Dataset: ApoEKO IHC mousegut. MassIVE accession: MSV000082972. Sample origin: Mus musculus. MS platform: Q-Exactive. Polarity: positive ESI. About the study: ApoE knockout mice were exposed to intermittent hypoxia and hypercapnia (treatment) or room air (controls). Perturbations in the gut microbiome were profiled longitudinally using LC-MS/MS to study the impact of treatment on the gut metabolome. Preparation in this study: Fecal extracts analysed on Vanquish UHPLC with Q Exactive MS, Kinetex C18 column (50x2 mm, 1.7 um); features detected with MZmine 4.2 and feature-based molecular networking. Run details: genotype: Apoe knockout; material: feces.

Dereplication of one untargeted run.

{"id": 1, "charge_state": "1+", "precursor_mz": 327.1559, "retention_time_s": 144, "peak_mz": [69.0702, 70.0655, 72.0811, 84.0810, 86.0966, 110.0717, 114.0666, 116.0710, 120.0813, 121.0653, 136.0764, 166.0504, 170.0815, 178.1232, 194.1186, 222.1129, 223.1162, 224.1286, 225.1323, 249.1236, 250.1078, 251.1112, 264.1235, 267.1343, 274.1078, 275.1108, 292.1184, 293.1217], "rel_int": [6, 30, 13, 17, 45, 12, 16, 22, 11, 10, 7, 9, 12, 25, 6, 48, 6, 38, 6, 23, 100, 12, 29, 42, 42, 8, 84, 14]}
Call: Best formula C15H22N2O6 as [M+H]+; not identified further.
Peak assignments: 69.0702: C5H9+; 70.0655: C4H8N+; 72.0811: C4H10N+; 84.0810: C5H10N+; 86.0966: C5H12N+; 116.0710: C5H10NO2+; 120.0813: C8H10N+; 121.0653: C8H9O+; 136.0764: C8H10NO+; 166.0504: C8H8NO3+; 170.0815: C8H12NO3+; 178.1232: C11H16NO+; 194.1186: C11H16NO2+; 222.1129: C12H16NO3+; 224.1286: C12H18NO3+; 249.1236: C13H17N2O3+ loss of C2H6O3; 250.1078: C13H16NO4+ loss of C2H7NO2; 264.1235: C14H18NO4+ loss of CH5NO2; 267.1343: C13H19N2O4+ loss of C2H4O2; 274.1078: C15H16NO4+ loss of 2 H2O + NH3; 292.1184: C15H18NO5+ loss of H2O + NH3

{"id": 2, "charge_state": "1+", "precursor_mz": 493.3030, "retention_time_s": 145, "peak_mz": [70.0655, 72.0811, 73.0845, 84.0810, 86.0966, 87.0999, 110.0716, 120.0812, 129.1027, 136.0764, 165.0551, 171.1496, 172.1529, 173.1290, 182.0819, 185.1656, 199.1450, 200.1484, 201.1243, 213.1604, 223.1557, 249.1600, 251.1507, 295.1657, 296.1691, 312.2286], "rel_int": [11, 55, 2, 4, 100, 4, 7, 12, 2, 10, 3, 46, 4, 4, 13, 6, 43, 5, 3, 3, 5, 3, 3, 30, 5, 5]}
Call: C25H41N4O6+; most likely C25H40N4O6 as [M+H]+. No structure assigned. Class: Polypeptides.
Peak assignments: 70.0655: C4H8N+; 72.0811: C4H10N+; 86.0966: C5H12N+; 110.0716: C5H8N3+; 120.0812: C8H10N+; 136.0764: C8H10NO+; 171.1496: C9H19N2O+; 173.1290: C8H17N2O2+; 182.0819: C9H12NO3+; 185.1656: C10H21N2O+; 199.1450: C10H19N2O2+; 295.1657: C15H23N2O4+; 312.2286: C16H30N3O3+
Structure candidates for C25H40N4O6 [M+H]+, most likely first: CCC(C)C(NC(=O)C(NC(=O)C(N)C(C)C)C(C)C)C(=O)NC(Cc1ccc(O)cc1)C(=O)O (in silico) 0.13; CC(C)CC(NC(=O)C(NC(=O)C(N)C(C)C)C(C)C)C(=O)NC(Cc1ccc(O)cc1)C(=O)O (in silico) 0.04; other 0.83

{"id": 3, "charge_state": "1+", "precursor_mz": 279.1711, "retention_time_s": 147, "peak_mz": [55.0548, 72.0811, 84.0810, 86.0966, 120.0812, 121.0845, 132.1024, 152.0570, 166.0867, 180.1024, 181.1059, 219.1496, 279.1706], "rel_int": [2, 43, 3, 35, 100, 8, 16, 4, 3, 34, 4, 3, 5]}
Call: C15H23N2O3+; most likely C15H22N2O3 as [M+H]+. No structure assigned. Class: Carboxylic acids and derivatives.
Peak assignments: 72.0811: C4H10N+; 86.0966: C5H12N+; 120.0812: C8H10N+; 132.1024: C6H14NO2+; 180.1024: C10H14NO2+ loss of C5H9NO; 279.1706: C15H23N2O3+ precursor

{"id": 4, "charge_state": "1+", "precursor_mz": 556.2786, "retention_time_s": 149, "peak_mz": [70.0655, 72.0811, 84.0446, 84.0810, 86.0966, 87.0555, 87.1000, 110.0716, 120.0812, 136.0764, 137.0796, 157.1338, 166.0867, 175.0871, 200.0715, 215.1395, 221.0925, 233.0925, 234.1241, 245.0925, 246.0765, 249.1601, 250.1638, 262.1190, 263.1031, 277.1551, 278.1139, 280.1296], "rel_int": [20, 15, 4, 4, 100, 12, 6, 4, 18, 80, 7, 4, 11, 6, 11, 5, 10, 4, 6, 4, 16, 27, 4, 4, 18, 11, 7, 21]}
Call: C28H38N5O7+; most likely C28H37N5O7 as [M+H]+. No structure assigned.
Peak assignments: 70.0655: C4H8N+; 72.0811: C4H10N+; 84.0810: C5H10N+; 86.0966: C5H12N+; 87.0555: C3H7N2O+; 110.0716: C5H8N3+; 120.0812: C8H10N+; 136.0764: C8H10NO+; 157.1338: C8H17N2O+; 166.0867: C9H12NO2+; 175.0871: C10H11N2O+; 200.0715: C12H10NO2+; 215.1395: C10H19N2O3+; 221.0925: C11H13N2O3+; 233.0925: C12H13N2O3+; 234.1241: C12H16N3O2+; 246.0765: C13H12NO4+; 249.1601: C14H21N2O2+; 263.1031: C13H15N2O4+; 277.1551: C15H21N2O3+; 278.1139: C13H16N3O4+; 280.1296: C13H18N3O4+
Structure candidates for C28H37N5O7 [M+H]+, most likely first: CCC(C)C(N)C(=O)NC(Cc1ccc(O)cc1)C(=O)NC(CC(N)=O)C(=O)NC(Cc1ccccc1)C(=O)O (in silico) 0.12; other 0.88

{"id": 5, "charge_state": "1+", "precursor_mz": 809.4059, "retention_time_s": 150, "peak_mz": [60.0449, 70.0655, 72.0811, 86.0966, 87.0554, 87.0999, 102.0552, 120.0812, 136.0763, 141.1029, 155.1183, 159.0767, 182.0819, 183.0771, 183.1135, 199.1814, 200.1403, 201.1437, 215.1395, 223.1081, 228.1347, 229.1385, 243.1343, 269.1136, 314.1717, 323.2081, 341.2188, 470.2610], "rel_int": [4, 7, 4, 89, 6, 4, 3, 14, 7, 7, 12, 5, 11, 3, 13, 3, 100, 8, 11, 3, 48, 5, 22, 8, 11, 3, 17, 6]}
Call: C36H57N8O13+; most likely C36H56N8O13 as [M+H]+. No structure assigned.
Peak assignments: 70.0655: C4H8N+; 86.0966: C5H12N+; 87.0554: C3H7N2O+; 120.0812: C8H10N+; 136.0763: C8H10NO+; 141.1029: C7H13N2O+; 155.1183: C8H15N2O+; 159.0767: C6H11N2O3+; 182.0819: C9H12NO3+; 183.1135: C9H15N2O2+; 200.1403: C9H18N3O2+; 215.1395: C10H19N2O3+; 228.1347: C10H18N3O3+; 243.1343: C11H19N2O4+; 269.1136: C12H17N2O5+; 314.1717: C14H24N3O5+

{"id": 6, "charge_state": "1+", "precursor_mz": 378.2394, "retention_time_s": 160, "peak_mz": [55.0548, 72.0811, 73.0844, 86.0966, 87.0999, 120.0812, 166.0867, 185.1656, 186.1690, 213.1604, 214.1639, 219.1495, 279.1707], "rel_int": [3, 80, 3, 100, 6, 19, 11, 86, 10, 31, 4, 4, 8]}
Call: C20H32N3O4+; most likely C20H31N3O4 as [M+H]+. No structure assigned.
Peak assignments: 72.0811: C4H10N+; 86.0966: C5H12N+; 120.0812: C8H10N+; 166.0867: C9H12NO2+; 185.1656: C10H21N2O+; 213.1604: C11H21N2O2+; 219.1495: C13H19N2O+; 279.1707: C15H23N2O3+ loss of C5H9NO
Structure candidates for C20H31N3O4 [M+H]+, most likely first: Ile-Val-Phe, CCC(C)C(N)C(=O)NC(C(=O)NC(Cc1ccccc1)C(=O)O)C(C)C 0.44; Leu-Val-Phe, CC(C)CC(N)C(=O)NC(C(=O)NC(Cc1ccccc1)C(=O)O)C(C)C 0.04; Val-Ile-Phe, CCC(C)C(NC(=O)C(N)C(C)C)C(=O)NC(Cc1ccccc1)C(=O)O 0.03; other 0.49

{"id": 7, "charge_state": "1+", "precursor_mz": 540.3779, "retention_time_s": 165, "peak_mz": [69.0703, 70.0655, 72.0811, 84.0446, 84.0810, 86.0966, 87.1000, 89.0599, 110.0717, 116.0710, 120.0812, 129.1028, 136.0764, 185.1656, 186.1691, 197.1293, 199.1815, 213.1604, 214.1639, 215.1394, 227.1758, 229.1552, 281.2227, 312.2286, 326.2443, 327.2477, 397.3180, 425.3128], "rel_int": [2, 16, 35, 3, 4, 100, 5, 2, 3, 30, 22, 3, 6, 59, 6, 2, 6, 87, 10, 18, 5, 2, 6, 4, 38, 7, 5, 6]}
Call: C27H50N5O6+; most likely C27H49N5O6 as [M+H]+. No structure assigned.
Peak assignments: 70.0655: C4H8N+; 72.0811: C4H10N+; 86.0966: C5H12N+; 116.0710: C5H10NO2+; 120.0812: C8H10N+; 136.0764: C8H10NO+; 185.1656: C10H21N2O+; 199.1815: C11H23N2O+; 213.1604: C11H21N2O2+; 215.1394: C10H19N2O3+; 227.1758: C12H23N2O2+; 281.2227: C16H29N2O2+; 312.2286: C16H30N3O3+; 326.2443: C17H32N3O3+; 397.3180: C21H41N4O3+; 425.3128: C22H41N4O4+
Structure candidates for C27H49N5O6 [M+H]+, most likely first: CCC(C)C(NC(=O)C(CC(C)C)NC(=O)C(N)C(C)C)C(=O)NC(C(=O)N1CCCC1C(=O)O)C(C)C 0.09; CCC(C)C(NC(=O)C(NC(=O)C(N)CC(C)C)C(C)C)C(=O)NC(C(=O)N1CCCC1C(=O)O)C(C)C (in silico) 0.03; other 0.88

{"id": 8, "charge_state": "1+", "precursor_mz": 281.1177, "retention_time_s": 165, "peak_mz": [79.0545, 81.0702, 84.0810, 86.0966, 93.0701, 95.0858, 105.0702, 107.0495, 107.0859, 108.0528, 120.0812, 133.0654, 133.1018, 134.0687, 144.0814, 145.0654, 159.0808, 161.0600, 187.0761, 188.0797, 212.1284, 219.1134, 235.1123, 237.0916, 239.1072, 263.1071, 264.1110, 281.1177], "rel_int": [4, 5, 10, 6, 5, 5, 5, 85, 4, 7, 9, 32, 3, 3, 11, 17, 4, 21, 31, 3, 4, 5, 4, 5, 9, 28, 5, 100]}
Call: Formula only (level 4): ion C18H17O3+; adduct uncertain.
Peak assignments: 79.0545: C6H7+; 81.0702: C6H9+; 93.0701: C7H9+; 95.0858: C7H11+; 105.0702: C8H9+; 107.0495: C7H7O+; 107.0859: C8H11+; 133.0654: C9H9O+; 145.0654: C10H9O+; 159.0808: C11H11O+; 161.0600: C10H9O2+; 187.0761: C12H11O2+ loss of C6H6O; 235.1123: C17H15O+ loss of CH2O2; 237.0916: C16H13O2+ loss of C2H4O; 239.1072: C16H15O2+ loss of C2H2O; 263.1071: C18H15O2+ loss of H2O; 281.1177: C18H17O3+ precursor
